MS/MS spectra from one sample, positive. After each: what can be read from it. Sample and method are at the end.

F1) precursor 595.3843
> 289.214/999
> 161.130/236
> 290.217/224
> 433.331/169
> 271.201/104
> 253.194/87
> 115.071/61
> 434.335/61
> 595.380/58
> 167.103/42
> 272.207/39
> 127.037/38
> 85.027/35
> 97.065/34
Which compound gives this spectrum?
Likely formula C33H54O9 ([M+H]+, ion C33H55O9+). Likely class: Steroids and steroid derivatives. (p = 0.92). RT 4.2 min.
Peaks:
161.130: C12H17+
167.103: C10H15O2+
253.194: C19H25+
271.201: C19H27O+
289.214: C19H29O2+
433.331: C27H45O4+
595.380: C33H55O9+ precursor

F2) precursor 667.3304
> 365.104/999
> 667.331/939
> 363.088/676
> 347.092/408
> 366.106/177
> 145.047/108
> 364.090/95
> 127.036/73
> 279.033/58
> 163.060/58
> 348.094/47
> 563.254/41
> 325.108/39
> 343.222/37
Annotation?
Likely formula C32H52O13 ([M+Na]+, ion C32H52NaO13+). (p = 0.95). RT 5.5 min.
Peaks:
163.060: C6H11O5+
279.033: C9H11O10+
667.331: C32H52NaO13+ precursor

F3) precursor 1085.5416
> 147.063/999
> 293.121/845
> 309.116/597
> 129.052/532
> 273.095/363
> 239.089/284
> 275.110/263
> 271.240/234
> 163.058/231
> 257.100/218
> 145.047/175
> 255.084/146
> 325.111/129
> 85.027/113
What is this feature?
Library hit: Capsianoside ii; C50H84O25; [M+H]+; C=CC(C)(CCC=C(C)CCC=C(C)CCC=C(C)COC1OC(C)C(O)C(OC2OC(COC3OC(C)C(O)C(O)C3O)C(O)C(O)C2O)C1O)OC1OC(CO)C(O)C(O)C1OC1OC(CO)C(O)C(O)C1O. Regioisomers cannot be ruled out by MS2. Compound class: Prenol lipids. RT 5.0 min.
Peaks:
85.027: C4H5O2+
129.052: C6H9O3+
145.047: C6H9O4+
147.063: C6H11O4+
163.058: C6H11O5+
239.089: C12H15O5+
255.084: C12H15O6+
257.100: C12H17O6+
271.240: C20H31+
273.095: C12H17O7+
275.110: C12H19O7+
293.121: C12H21O8+
309.116: C12H21O9+
325.111: C12H21O10+

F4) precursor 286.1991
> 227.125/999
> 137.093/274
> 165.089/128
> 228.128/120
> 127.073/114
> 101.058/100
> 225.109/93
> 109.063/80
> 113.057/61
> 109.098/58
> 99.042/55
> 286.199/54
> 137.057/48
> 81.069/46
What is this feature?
Ion formula C15H28NO4+; adduct and structure open. (p = 0.99). RT 3.7 min.
Peaks:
81.069: C6H9+
99.042: C5H7O2+
101.058: C5H9O2+
109.063: C7H9O+
113.057: C6H9O2+
127.073: C7H11O2+
137.057: C8H9O2+
137.093: C9H13O+
227.125: C12H19O4+ (loss of C3H9N)
286.199: C15H28NO4+ precursor

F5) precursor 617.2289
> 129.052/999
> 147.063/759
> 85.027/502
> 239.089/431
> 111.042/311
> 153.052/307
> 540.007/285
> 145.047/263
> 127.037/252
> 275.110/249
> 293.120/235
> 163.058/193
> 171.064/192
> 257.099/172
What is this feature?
Ion formula C24H41O18+; adduct and structure open. (p = 0.95). RT 5.0 min.
Peaks:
85.027: C4H5O2+
111.042: C6H7O2+
127.037: C6H7O3+
129.052: C6H9O3+
145.047: C6H9O4+
147.063: C6H11O4+
153.052: C8H9O3+
163.058: C6H11O5+
171.064: C8H11O4+
239.089: C12H15O5+
257.099: C12H17O6+
275.110: C12H19O7+
293.120: C12H21O8+

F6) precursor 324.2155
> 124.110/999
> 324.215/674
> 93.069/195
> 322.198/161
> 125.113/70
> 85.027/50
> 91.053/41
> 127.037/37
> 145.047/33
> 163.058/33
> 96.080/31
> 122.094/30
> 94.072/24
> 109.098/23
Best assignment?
Likely formula C18H29NO4 ([M+H]+, ion C18H30NO4+). (p = 0.96). RT 4.2 min.
Peaks:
85.027: C4H5O2+
91.053: C7H7+
93.069: C7H9+
124.110: C8H14N+
324.215: C18H30NO4+ precursor
Chance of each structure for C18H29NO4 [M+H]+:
CN1C2CCC1CC(OC(=O)C1C(O)C(O)C3CC1C3(C)C)C2, p=0.24
other, p=0.76

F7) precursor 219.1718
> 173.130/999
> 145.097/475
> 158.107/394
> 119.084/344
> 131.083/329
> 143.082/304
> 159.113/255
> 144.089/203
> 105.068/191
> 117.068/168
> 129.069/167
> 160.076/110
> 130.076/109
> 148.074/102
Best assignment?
Ion formula C15H23O+; adduct and structure open. (p = 0.99). RT 5.4 min.
Peaks:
105.068: C8H9+
117.068: C9H9+
119.084: C9H11+
131.083: C10H11+ (loss of C5H12O)
159.113: C12H15+ (loss of C3H8O)
173.130: C13H17+ (loss of C2H6O)

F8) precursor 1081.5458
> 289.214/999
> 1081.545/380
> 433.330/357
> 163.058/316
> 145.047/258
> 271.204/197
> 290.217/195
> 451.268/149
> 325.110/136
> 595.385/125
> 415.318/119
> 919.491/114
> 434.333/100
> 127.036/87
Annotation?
Ion formula C51H85O24+; adduct and structure open. Likely class: Steroids and steroid derivatives. (p = 0.99). RT 4.3 min.
Peaks:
127.036: C6H7O3+
145.047: C6H9O4+
163.058: C6H11O5+
271.204: C19H27O+
289.214: C19H29O2+
325.110: C12H21O10+
415.318: C27H43O3+
433.330: C27H45O4+
451.268: C25H39O7+

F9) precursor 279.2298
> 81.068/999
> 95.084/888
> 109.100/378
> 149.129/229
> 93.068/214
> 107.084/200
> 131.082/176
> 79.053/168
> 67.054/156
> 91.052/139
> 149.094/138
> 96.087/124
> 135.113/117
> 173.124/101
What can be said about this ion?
Ion formula C18H31O2+; adduct and structure open. Likely class: Fatty Acyls. (p = 1.00). RT 7.1 min.
Peaks:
67.054: C5H7+
79.053: C6H7+
81.068: C6H9+
91.052: C7H7+
93.068: C7H9+
95.084: C7H11+
107.084: C8H11+
109.100: C8H13+
149.094: C10H13O+

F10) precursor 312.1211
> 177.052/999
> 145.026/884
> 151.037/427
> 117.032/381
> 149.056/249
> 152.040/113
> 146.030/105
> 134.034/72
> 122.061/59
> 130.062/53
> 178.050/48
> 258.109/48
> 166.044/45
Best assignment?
Ion formula C18H18NO4+; adduct and structure open. (p = 1.00). RT 3.9 min.
Peaks:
117.032: C8H5O+
130.062: C9H8N+
145.026: C9H5O2+
151.037: C8H7O3+
177.052: C10H9O3+
258.109: C15H16NO3+ (loss of C3H2O)

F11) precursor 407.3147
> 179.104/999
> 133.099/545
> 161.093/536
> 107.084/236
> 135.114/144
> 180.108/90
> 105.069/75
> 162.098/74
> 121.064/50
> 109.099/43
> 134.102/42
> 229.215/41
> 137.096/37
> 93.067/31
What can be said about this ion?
Likely formula C25H42O4 ([M+H]+, ion C25H43O4+). (p = 0.92). RT 9.6 min.
Peaks:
105.069: C8H9+
107.084: C8H11+
109.099: C8H13+
121.064: C8H9O+
133.099: C10H13+
135.114: C10H15+
161.093: C11H13O+
179.104: C11H15O2+
229.215: C14H29O2+
Chance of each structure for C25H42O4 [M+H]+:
CCCCCCCCCCCCCC(=O)OC1CC(C)(C)C2=CC(=O)OC2(C)C1 (in silico), p=0.21
other, p=0.79

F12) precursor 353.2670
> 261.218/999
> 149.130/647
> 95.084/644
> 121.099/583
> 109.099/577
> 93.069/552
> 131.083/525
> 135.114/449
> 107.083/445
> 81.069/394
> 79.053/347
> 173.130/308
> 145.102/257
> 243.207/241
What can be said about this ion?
Likely formula C21H36O4 ([M+H]+, ion C21H37O4+). Likely class: Fatty Acyls. (p = 0.97). RT 6.9 min.
Peaks:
79.053: C6H7+
81.069: C6H9+
93.069: C7H9+
95.084: C7H11+
107.083: C8H11+
109.099: C8H13+
121.099: C9H13+
131.083: C10H11+
135.114: C10H15+
149.130: C11H17+
173.130: C13H17+
243.207: C18H27+
261.218: C18H29O+ (loss of C3H8O3)

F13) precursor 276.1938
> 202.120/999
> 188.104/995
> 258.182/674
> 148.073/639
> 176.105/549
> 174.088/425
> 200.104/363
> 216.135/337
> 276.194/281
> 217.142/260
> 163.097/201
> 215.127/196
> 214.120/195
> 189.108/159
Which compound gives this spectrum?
Ion formula C17H26NO2+; adduct and structure open. (p = 0.98). RT 5.2 min.
Peaks:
148.073: C9H10NO+
174.088: C11H12NO+
176.105: C11H14NO+
188.104: C12H14NO+ (loss of C5H12O)
202.120: C13H16NO+ (loss of C4H10O)
214.120: C14H16NO+ (loss of C3H10O)
216.135: C14H18NO+ (loss of C3H8O)
258.182: C17H24NO+ (loss of H2O)
276.194: C17H26NO2+ precursor

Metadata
Source given for the study: food metagenome
Acquired on: maXis
Study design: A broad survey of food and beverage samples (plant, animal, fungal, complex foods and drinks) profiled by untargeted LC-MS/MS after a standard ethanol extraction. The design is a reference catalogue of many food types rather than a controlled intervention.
Setting: solid material, frozen
Method: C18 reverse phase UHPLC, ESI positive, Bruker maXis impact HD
Material: paprika_ground
Extract: ethanol-water (19:1)
Food category: food_source_plant
Study: GFOP - Food - Beverage - Data set 1
Keywords: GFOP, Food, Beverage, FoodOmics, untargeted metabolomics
